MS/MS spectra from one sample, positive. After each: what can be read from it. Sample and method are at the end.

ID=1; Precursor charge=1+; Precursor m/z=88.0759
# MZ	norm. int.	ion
70.065	999	C4H8N+ loss of H2O
88.076	542	C4H10NO+ (precursor)
53.039	169	C4H5+ loss of H2O + NH3
71.049	118	C4H7O+ loss of NH3
81.918	48
58.065	44	C3H8N+ loss of CH2O
Interpretation: Ion C4H10NO+, likely [M+H]+ of C4H9NO; structure open. Confidence 0.89. Observed at 877 s.
Ranked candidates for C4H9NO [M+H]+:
- 0.37 3-aminobut-3-en-2-ol, C=C(N)C(C)O
- 0.12 4-aminobut-3-en-2-ol, CC(O)C=CN
- 0.04 1-aminobut-3-en-2-ol, C=CC(O)CN
- 0.03 2-(1-Aziridinyl)ethanol, OCCN1CC1
- 0.44 other

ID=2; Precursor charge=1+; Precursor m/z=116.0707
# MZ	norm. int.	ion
70.065	999	C4H8N+ loss of CH2O2
74.938	165
57.935	155
56.050	121	C3H6N+ loss of C2H4O2
98.060	98	C5H8NO+ loss of H2O
116.070	89	C5H10NO2+ (precursor)
92.948	84
55.055	79	C4H7+ loss of CH3NO2
72.081	77	C4H10N+ loss of CO2
58.066	71	C3H8N+ loss of C2H2O2
Interpretation: Ion C5H10NO2+, likely [M+H]+ of C5H9NO2; structure open. Confidence 0.87. Observed at 877 s.
Ranked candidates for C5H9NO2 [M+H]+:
- 0.22 Proline, O=C(O)C1CCCN1
- 0.06 4-iminopentanoic acid, CC(=N)CCC(=O)O
- 0.72 other

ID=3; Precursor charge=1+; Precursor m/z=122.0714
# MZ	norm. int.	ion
122.071	999	C6H8N3+ (precursor)
54.034	396	C3H4N+ loss of C3H4N2
81.045	228	C4H5N2+ loss of C2H3N
82.053	130
95.061	127	C5H7N2+ loss of HCN
68.050	44	C4H6N+ loss of C2H2N2
Interpretation: The ion is C6H8N3+. Confidence 1.00. Observed at 878 s.

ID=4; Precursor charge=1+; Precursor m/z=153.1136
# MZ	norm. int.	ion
153.114	999	C7H13N4+ (precursor)
110.072	841	C5H8N3+ loss of C2H5N
55.055	351	C4H7+ loss of C3H6N4
112.087	320	C5H10N3+ loss of C2H3N
72.081	264	C4H10N+ loss of C3H3N3
98.072	263	C4H8N3+ loss of C3H5N
111.079	191
55.029	190	C2H3N2+ loss of C5H10N2
69.045	179	C3H5N2+ loss of C4H8N2
70.065	168	C4H8N+ loss of C3H5N3
Interpretation: The ion is C7H13N4+. Likely class: Azoles. Confidence 1.00. Observed at 879 s.

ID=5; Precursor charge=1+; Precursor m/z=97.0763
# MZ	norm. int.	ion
97.076	999	C5H9N2+ (precursor)
56.050	524	C3H6N+ loss of C2H3N
70.065	158	C4H8N+ loss of HCN
54.034	125	C3H4N+ loss of C2H5N
55.042	115
82.053	80
80.050	75	C5H6N+ loss of NH3
53.039	55	C4H5+ loss of CH4N2
68.050	39	C4H6N+ loss of CH3N
57.058	36
Interpretation: The ion is C5H9N2+. Confidence 1.00. Observed at 880 s.

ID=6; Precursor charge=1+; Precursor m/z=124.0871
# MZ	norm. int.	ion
124.087	999	C6H10N3+ (precursor)
83.061	198	C4H7N2+ loss of C2H3N
81.045	185	C4H5N2+ loss of C2H5N
54.034	183	C3H4N+ loss of C3H6N2
56.050	108	C3H6N+ loss of C3H4N2
80.050	67	C5H6N+ loss of CH4N2
107.061	61	C6H7N2+ loss of NH3
68.050	57	C4H6N+ loss of C2H4N2
96.045	53
97.076	41	C5H9N2+ loss of HCN
Interpretation: The ion is C6H10N3+. Confidence 1.00. Observed at 881 s.

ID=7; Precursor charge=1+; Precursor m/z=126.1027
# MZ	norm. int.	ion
68.050	999	C4H6N+ loss of C2H6N2
59.061	800	C2H7N2+ loss of C4H5N
126.103	731	C6H12N3+ (precursor)
56.965	213
85.076	203	C4H9N2+ loss of C2H3N
109.076	200	C6H9N2+ loss of NH3
84.960	186
56.050	177	C3H6N+ loss of C3H6N2
82.065	140	C5H8N+ loss of CH4N2
102.949	134
Interpretation: The ion is C6H12N3+. Confidence 1.00. Observed at 881 s.

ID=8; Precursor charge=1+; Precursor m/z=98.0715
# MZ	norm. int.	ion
98.072	999	C4H8N3+ (precursor)
54.034	716	C3H4N+ loss of CH4N2
81.045	680	C4H5N2+ loss of NH3
57.045	530	C2H5N2+ loss of C2H3N
56.050	294	C3H6N+ loss of CH2N2
72.937	194
70.065	181
55.055	121
56.943	105
55.935	104
Interpretation: The ion is C4H8N3+. Confidence 1.00. Observed at 882 s.

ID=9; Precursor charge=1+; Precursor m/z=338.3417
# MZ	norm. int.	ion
55.054	999	C4H7+
57.070	974	C4H9+
69.070	927	C5H9+
83.086	575	C6H11+
97.101	454	C7H13+
95.086	418	C7H11+
81.070	409	C6H9+
67.054	281	C5H7+
71.086	272	C5H11+
93.070	243	C7H9+
Interpretation: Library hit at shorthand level: FA 22:1 amide | C22H43NO | [M+H]+. (fatty acid amide). Observed at 882 s.

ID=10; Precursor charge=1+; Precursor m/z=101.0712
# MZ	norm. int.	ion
59.061	999	C2H7N2+ loss of C2H2O
101.071	142	C4H9N2O+ (precursor)
56.050	139	C3H6N+ loss of CH3NO
60.045	99	C2H6NO+ loss of C2H3N
72.081	71
55.055	53
58.065	49	C3H8N+ loss of HNCO
57.045	34
83.061	30
84.081	23
Interpretation: Ion C4H9N2O+, likely [M+H]+ of C4H8N2O; structure open. Confidence 0.80. Observed at 883 s.

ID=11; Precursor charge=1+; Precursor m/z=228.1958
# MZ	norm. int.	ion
95.086	999	C7H11+ loss of C6H15NO2
67.055	981	C5H7+ loss of C8H19NO2
55.055	949	C4H7+ loss of C9H19NO2
81.070	640	C6H9+ loss of C7H17NO2
109.101	352	C8H13+ loss of C5H13NO2
69.070	264	C5H9+ loss of C8H17NO2
83.086	260	C6H11+ loss of C7H15NO2
175.149	186	C13H19+ loss of 2 H2O + NH3
79.055	176	C6H7+ loss of C7H19NO2
93.070	169	C7H9+ loss of C6H17NO2
Interpretation: The ion is C13H26NO2+. Confidence 1.00. Observed at 883 s.

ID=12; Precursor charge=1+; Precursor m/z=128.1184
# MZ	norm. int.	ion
111.092	999	C6H11N2+ loss of NH3
70.065	537	C4H8N+ loss of C2H6N2
55.055	302	C4H7+ loss of C2H7N3
58.065	285	C3H8N+ loss of C3H6N2
128.119	201	C6H14N3+ (precursor)
82.065	191	C5H8N+ loss of CH6N2
83.061	160	C4H7N2+ loss of C2H7N
86.060	147
84.081	108	C5H10N+ loss of CH4N2
56.050	93	C3H6N+ loss of C3H8N2
Interpretation: The ion is C6H14N3+. Confidence 1.00. Observed at 883 s.
Ranked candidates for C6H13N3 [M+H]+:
- 0.08 3-(3-aminopropylamino)propanenitrile, N#CCCNCCCN
- 0.06 (2-methyl-1,4,5,6-tetrahydropyrimidin-6-yl)methanamine, CC1=NCCC(CN)N1
- 0.86 other

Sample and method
Mass spectrometer: Orbitrap Fusion Lumos
Study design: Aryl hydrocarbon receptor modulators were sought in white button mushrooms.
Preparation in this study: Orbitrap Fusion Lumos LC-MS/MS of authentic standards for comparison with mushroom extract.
Run details: run type: standard; material: benzothiazole
Data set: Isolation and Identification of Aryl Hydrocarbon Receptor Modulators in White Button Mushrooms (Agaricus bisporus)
